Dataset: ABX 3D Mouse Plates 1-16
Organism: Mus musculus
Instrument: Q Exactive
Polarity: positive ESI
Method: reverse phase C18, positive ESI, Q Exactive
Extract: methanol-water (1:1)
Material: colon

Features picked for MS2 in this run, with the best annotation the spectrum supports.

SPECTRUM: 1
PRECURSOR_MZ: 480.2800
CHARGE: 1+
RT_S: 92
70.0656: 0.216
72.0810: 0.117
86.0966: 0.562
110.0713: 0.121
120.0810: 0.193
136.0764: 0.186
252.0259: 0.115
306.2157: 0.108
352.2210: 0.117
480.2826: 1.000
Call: Likely formula C21H39N5O6 ([M+Na]+, ion C21H39N5NaO6+).
Assigned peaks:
- 70.0656 = C4H8N+
- 72.0810 = C4H10N+
- 86.0966 = C5H12N+
- 110.0713 = C5H8N3+
- 120.0810 = C8H10N+
- 136.0764 = C8H10NO+
- 306.2157 = C15H29N3NaO2+ (C6H10N2O4 lost)
- 352.2210 = C16H31N3NaO4+ (C5H8N2O2 lost)
- 480.2826 = C21H39N5NaO6+ precursor

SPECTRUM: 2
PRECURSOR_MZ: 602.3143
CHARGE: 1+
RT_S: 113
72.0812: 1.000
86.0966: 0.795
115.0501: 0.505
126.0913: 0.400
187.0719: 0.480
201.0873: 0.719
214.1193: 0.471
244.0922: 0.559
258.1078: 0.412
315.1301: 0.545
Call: Likely formula C25H43N7O10 ([M+H]+, ion C25H44N7O10+). Likely class: Polypeptides.
Assigned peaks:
- 72.0812 = C4H10N+
- 86.0966 = C5H12N+
- 115.0501 = C4H7N2O2+
- 126.0913 = C7H12NO+
- 201.0873 = C8H13N2O4+
- 214.1193 = C9H16N3O3+
- 244.0922 = C9H14N3O5+

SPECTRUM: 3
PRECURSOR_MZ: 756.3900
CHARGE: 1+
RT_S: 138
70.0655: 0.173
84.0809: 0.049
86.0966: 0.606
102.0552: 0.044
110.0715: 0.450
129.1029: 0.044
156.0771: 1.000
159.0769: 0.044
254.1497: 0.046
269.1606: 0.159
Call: Likely formula C32H53N9O12 ([M+H]+, ion C32H54N9O12+). Likely class: Polypeptides.
Assigned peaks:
- 70.0655 = C4H8N+
- 84.0809 = C5H10N+
- 86.0966 = C5H12N+
- 102.0552 = C4H8NO2+
- 110.0715 = C5H8N3+
- 129.1029 = C6H13N2O+
- 156.0771 = C6H10N3O2+
- 159.0769 = C6H11N2O3+
- 254.1497 = C12H20N3O3+

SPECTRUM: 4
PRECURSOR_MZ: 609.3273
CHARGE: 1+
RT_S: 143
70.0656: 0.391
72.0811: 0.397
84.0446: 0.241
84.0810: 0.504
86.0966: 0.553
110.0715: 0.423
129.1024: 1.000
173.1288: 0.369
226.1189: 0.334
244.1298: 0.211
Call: Ion formula C28H45N6O9+; adduct and structure open.
Assigned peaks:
- 70.0656 = C4H8N+
- 72.0811 = C4H10N+
- 84.0446 = C4H6NO+
- 84.0810 = C5H10N+
- 86.0966 = C5H12N+
- 110.0715 = C5H8N3+
- 129.1024 = C6H13N2O+
- 173.1288 = C8H17N2O2+
- 226.1189 = C10H16N3O3+
- 244.1298 = C10H18N3O4+

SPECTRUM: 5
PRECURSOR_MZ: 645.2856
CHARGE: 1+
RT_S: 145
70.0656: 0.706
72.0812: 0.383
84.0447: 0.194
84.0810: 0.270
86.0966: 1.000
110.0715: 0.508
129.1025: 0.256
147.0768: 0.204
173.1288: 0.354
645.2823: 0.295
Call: Likely formula C28H42N6O10 ([M+Na]+, ion C28H42N6NaO10+). Likely class: Polypeptides. Another ion of the same compound would help confirm this.
Assigned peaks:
- 70.0656 = C4H8N+
- 72.0812 = C4H10N+
- 84.0447 = C4H6NO+
- 84.0810 = C5H10N+
- 86.0966 = C5H12N+
- 110.0715 = C5H8N3+
- 129.1025 = C6H13N2O+
- 147.0768 = C5H11N2O3+
- 173.1288 = C8H17N2O2+
- 645.2823 = C28H42N6NaO10+ precursor

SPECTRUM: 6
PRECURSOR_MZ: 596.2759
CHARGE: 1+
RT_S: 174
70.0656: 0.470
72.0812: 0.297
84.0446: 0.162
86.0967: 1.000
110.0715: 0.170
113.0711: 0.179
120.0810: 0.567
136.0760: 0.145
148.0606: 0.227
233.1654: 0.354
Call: Likely formula C27H41N5O8S ([M+H]+, ion C27H42N5O8S+). Likely class: Polypeptides.
Assigned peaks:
- 70.0656 = C4H8N+
- 72.0812 = C4H10N+
- 84.0446 = C4H6NO+
- 86.0967 = C5H12N+
- 110.0715 = C5H8N3+
- 113.0711 = C5H9N2O+
- 120.0810 = C8H10N+
- 136.0760 = C8H10NO+
- 148.0606 = C5H10NO4+
- 233.1654 = C14H21N2O+

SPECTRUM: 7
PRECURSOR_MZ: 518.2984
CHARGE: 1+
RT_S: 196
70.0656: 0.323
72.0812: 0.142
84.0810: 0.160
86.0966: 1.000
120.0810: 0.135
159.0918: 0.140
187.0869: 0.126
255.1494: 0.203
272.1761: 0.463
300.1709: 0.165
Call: Likely formula C26H39N5O6 ([M+H]+, ion C26H40N5O6+). Likely class: Polypeptides.
Assigned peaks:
- 70.0656 = C4H8N+
- 72.0812 = C4H10N+
- 84.0810 = C5H10N+
- 86.0966 = C5H12N+
- 120.0810 = C8H10N+
- 159.0918 = C10H11N2+
- 187.0869 = C11H11N2O+
- 255.1494 = C16H19N2O+
- 272.1761 = C16H22N3O+
- 300.1709 = C17H22N3O2+

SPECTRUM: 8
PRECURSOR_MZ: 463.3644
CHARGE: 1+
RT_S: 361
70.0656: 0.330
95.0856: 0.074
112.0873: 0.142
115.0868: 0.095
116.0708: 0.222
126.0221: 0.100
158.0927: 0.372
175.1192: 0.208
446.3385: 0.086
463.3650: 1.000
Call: Likely formula C26H46N4O3 ([M+H]+, ion C26H47N4O3+). Likely class: Carboxylic acids and derivatives.
Assigned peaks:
- 70.0656 = C4H8N+
- 95.0856 = C7H11+
- 112.0873 = C5H10N3+
- 115.0868 = C5H11N2O+
- 116.0708 = C5H10NO2+
- 158.0927 = C6H12N3O2+
- 175.1192 = C6H15N4O2+
- 446.3385 = C26H44N3O3+ (NH3 lost)
- 463.3650 = C26H47N4O3+ precursor

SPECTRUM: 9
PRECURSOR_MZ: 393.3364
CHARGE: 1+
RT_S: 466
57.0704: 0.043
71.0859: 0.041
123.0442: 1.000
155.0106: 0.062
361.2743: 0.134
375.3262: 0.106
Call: Likely formula C25H44O3 ([M+H]+, ion C25H45O3+).
Assigned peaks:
- 57.0704 = C4H9+
- 71.0859 = C5H11+
- 123.0442 = C7H7O2+
- 375.3262 = C25H43O2+ (H2O lost)
Chance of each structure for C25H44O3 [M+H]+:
- 5-(2-hydroxynonadecyl)benzene-1,3-diol, CCCCCCCCCCCCCCCCCC(O)Cc1cc(O)cc(O)c1 (in silico) (10%)
- other (90%)
